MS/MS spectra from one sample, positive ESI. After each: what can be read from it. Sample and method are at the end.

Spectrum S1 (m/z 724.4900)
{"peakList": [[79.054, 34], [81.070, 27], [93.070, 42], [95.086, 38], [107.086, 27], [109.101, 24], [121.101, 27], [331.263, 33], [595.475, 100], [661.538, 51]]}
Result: The ion is C38H72NNaO8P+. Another ion of the same compound would help confirm this. RT = 419 s.
Peaks: 79.054 C6H7+; 81.070 C6H9+; 93.070 C7H9+; 95.086 C7H11+; 107.086 C8H11+; 109.101 C8H13+; 121.101 C9H13+; 595.475 C35H66NO4P+•

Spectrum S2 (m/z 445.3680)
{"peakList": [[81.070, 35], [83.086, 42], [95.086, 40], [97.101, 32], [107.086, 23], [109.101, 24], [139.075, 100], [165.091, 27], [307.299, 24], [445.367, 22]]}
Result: The ion is C29H49O3+. RT = 421 s.
Peaks: 81.070 C6H9+; 83.086 C6H11+; 95.086 C7H11+; 97.101 C7H13+; 107.086 C8H11+; 109.101 C8H13+; 139.075 C8H11O2+; 165.091 C10H13O2+; 307.299 C21H39O+; 445.367 C29H49O3+ (precursor)

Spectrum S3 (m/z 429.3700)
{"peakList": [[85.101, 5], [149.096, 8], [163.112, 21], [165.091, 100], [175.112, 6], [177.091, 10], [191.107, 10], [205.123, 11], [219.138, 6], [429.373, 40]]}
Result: The ion is C29H49O2+. RT = 420 s.
Structure candidates, most likely first: Cc1c(C)c2c(c(C)c1O)C=CC(C)(CCCC(C)CCCC(C)CCCC(C)C)O2 as [M+H]+: 0.12; Tocopherylquinone, CC1=C(C)C(=O)C(CCC(C)(O)CCCC(C)CCCC(C)CCCC(C)C)=C(C)C1=O as [M+H-H2O]+: 0.09; Cc1c(C)c2c(c(C)c1O)CCC(C)(CCCC(C)CCCC(C)CCCC(C)(C)O)O2 as [M+H-H2O]+: 0.04; 13-hydroxy-alpha-tocopherol, Cc1c(C)c2c(c(C)c1O)CCC(C)(CCCC(C)CCCC(C)CCCC(C)CO)O2 as [M+H-H2O]+: 0.03; none of these: 0.72
Peaks: 85.101 C6H13+; 149.096 C10H13O+; 163.112 C11H15O+; 165.091 C10H13O2+; 175.112 C12H15O+; 177.091 C11H13O2+; 191.107 C12H15O2+; 205.123 C13H17O2+; 219.138 C14H19O2+; 429.373 C29H49O2+ (precursor)

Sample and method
Species: Cucumis melo (melon)
Acquired on: Q Exactive
Run details: time: 5 days; treatment: Bacillus subtilis 3610 alone; material: leaves
Data set: bacterized leaves
